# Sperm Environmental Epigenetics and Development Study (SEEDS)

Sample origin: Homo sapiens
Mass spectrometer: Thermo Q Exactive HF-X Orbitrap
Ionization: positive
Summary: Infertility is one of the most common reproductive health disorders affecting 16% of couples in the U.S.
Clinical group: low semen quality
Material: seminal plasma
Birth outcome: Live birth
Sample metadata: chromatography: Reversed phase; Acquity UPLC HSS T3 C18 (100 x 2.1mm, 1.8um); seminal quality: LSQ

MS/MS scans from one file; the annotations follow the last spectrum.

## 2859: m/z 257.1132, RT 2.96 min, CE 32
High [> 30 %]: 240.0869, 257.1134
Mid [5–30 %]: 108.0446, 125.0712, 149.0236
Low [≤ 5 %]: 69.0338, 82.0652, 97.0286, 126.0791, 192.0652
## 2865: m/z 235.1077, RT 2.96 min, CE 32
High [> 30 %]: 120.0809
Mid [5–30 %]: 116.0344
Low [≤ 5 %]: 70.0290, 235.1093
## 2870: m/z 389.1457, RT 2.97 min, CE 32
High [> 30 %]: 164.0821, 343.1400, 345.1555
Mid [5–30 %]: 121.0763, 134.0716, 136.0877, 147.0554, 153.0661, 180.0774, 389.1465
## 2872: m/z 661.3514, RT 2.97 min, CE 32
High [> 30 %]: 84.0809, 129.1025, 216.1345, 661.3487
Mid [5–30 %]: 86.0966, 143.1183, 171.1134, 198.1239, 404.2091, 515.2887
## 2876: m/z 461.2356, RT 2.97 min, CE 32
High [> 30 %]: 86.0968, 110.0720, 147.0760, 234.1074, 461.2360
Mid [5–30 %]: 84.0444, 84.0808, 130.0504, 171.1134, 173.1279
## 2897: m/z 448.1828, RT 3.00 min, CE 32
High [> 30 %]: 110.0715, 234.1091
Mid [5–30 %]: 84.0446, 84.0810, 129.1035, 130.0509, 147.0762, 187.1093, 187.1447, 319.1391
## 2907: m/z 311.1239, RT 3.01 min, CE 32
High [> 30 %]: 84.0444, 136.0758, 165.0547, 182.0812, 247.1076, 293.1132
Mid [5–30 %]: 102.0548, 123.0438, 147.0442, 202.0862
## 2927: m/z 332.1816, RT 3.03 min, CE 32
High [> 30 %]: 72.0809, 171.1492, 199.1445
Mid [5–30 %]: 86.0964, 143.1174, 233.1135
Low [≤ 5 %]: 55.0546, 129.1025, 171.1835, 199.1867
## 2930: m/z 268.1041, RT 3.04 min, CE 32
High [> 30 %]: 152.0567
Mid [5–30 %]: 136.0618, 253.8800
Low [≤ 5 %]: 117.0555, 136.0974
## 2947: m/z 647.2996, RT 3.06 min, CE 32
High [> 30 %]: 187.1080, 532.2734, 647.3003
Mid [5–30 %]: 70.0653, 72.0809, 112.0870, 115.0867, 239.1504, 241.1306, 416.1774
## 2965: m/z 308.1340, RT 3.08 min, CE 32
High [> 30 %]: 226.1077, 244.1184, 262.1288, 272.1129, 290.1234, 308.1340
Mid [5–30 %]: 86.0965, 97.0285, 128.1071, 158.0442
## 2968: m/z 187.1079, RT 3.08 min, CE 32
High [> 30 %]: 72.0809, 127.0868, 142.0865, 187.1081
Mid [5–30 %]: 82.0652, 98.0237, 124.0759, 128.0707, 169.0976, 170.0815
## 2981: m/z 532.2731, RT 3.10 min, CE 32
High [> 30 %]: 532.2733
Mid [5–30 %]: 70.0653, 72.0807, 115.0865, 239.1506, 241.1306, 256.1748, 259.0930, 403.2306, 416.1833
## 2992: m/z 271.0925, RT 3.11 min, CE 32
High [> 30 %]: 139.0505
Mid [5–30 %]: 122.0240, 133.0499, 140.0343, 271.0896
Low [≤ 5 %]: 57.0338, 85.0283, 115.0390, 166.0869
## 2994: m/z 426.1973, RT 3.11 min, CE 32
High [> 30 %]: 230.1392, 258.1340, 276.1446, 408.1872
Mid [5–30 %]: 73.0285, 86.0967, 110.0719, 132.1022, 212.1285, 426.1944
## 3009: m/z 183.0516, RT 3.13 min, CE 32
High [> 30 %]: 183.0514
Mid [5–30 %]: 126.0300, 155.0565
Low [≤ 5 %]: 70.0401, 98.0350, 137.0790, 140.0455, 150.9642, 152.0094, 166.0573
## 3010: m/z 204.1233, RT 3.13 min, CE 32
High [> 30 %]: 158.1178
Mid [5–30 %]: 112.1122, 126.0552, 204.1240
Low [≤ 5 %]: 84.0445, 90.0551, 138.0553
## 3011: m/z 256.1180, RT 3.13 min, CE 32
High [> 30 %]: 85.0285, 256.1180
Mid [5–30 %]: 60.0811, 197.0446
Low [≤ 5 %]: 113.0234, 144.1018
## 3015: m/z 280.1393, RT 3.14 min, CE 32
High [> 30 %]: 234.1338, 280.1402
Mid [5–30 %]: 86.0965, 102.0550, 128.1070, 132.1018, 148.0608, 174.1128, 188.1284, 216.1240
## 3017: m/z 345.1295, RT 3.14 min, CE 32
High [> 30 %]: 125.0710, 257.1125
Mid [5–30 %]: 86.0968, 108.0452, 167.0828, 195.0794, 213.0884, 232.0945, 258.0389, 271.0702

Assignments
2859 (257.1132): The ion is C11H17N2O5+. Estimated probability 1.00.
2865 (235.1077): The ion is C12H15N2O3+.
2870 (389.1457): Ion C18H21N4O6+, likely [M+H]+ of C18H20N4O6; structure open.
2872 (661.3514): Ion C27H49N8O11+, likely [M+H]+ of C27H48N8O11; structure open. Class: Carboxylic acids and derivatives. Estimated probability 0.99.
2876 (461.2356): The ion is C18H33N6O8+. Class: Polypeptides. Estimated probability 1.00.
2897 (448.1828): Ion C20H26N5O7+, likely [M+H]+ of C20H25N5O7; structure open. Estimated probability 0.97.
Chance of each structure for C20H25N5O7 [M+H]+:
- NC(CCC(=O)NC(Cc1cnc[nH]1)C(=O)NC(Cc1ccc(O)cc1)C(=O)O)C(=O)O (in silico): 0.11
- NC(CCC(=O)O)C(=O)NC(Cc1cnc[nH]1)C(=O)NC(Cc1ccc(O)cc1)C(=O)O: 0.05
- NC(Cc1cnc[nH]1)C(=O)NC(CCC(=O)O)C(=O)NC(Cc1ccc(O)cc1)C(=O)O: 0.05
- NC(CCC(=O)O)C(=O)NC(Cc1ccc(O)cc1)C(=O)NC(Cc1cnc[nH]1)C(=O)O: 0.04
- other: 0.75
2907 (311.1239): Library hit: alpha-Glutamyl-Tyrosine; C14H18N2O6; [M+H]+; OC(=NC(Cc1ccc(O)cc1)C(=O)O)C(N)CCC(=O)O.
2927 (332.1816): Ion C14H26N3O6+, likely [M+H]+ of C14H25N3O6; structure open.
Chance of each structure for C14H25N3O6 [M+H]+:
- Val-Val-Asp, CC(C)C(N)C(=O)NC(C(=O)NC(CC(=O)O)C(=O)O)C(C)C: 0.48
- other: 0.52
2930 (268.1041): Ion C10H14N5O4+, likely [M+H]+ of C10H13N5O4; structure open. Class: Purine nucleosides.
Chance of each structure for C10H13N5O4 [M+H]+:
- 2'-Deoxyguanosine, N=c1nc(O)c2ncn(C3CC(O)C(CO)O3)c2[nH]1: 0.39
- Oxetanocin G, N=c1nc(O)c2ncn(C3OC(CO)C3CO)c2[nH]1: 0.09
- 8-Oxo-2-deoxyadenosine, Nc1ncnc2c1[nH]c(=O)n2C1CC(O)C(CO)O1: 0.07
- other: 0.45
2947 (647.2996): Ion C25H43N8O12+, likely [M+H]+ of C25H42N8O12; structure open. Class: Polypeptides. Estimated probability 0.99.
Chance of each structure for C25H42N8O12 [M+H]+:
- CC(C)C(NC(=O)C(N)CC(=O)O)C(=O)NC(CCCNC(=N)N)C(=O)NC(CCC(=O)O)C(=O)NC(CCC(=O)O)C(=O)O (in silico): 0.20
- other: 0.80
2965 (308.1340): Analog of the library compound (CC(C)CC(NC(C=O)C(O)C(O)C(O)CO)C(=O)O); mass difference +13.9793, +O -H2. (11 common, 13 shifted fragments) Likely C12H21NO8, observed as [M+H]+. Likely change: CH2 oxidized to a carbonyl. The scaffold is a hypothesis.
2968 (187.1079): The ion is C8H15N2O3+. Class: Carboxylic acids and derivatives. Possibly an in-source product of 2947.
2981 (532.2731): Ion C21H38N7O9+, likely [M+H]+ of C21H37N7O9; structure open. Class: Polypeptides. Estimated probability 0.98.
Chance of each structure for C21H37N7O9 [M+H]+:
- CC(C)C(N)C(=O)NC(CCCNC(=N)N)C(=O)NC(CCC(=O)O)C(=O)NC(CCC(=O)O)C(=O)O (in silico): 0.13
- other: 0.87
2992 (271.0925): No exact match. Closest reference: 5-Methyluridine, Cc1cn(C2OC(CO)C(O)C2O)c(=O)[nH]c1=O ([M+H]+ 259.0925), shifted by +12.0000 (+C). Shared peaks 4, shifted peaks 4. That gives C11H14N2O6 ([M+H]+). The link is tentative.
2994 (426.1973): Ion C17H32NO11+, likely [M+H]+ of C17H31NO11; structure open. Estimated probability 0.99.
3009 (183.0516): Ion C6H7N4O3+, likely [M+H]+ of C6H6N4O3; structure open.
Chance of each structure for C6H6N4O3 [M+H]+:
- 1-methyluric acid, Cn1c(=O)[nH]c2[nH]c(=O)[nH]c2c1=O: 0.36
- 3-methyl-4,9-dihydropurine-2,6,8-trione, CN1C(=O)NC(=O)C2=NC(=O)NC21: 0.28
- CN1C(=O)NC(=N)C(=NC=O)C1=O: 0.17
- 2-methoxy-7,9-dihydro-1H-purine-6,8-dione, COc1nc2[nH]c(=O)[nH]c2c(=O)[nH]1: 0.08
- other: 0.11
3010 (204.1233): The ion is C9H18NO4+. Estimated probability 1.00.
3011 (256.1180): The ion is C12H18NO5+.
3015 (280.1393): Ion C11H22NO7+, likely [M+H]+ of C11H21NO7; structure open. Class: Carboxylic acids and derivatives. Estimated probability 0.99.
3017 (345.1295): The ion is C14H21N2O8+. Estimated probability 0.94.
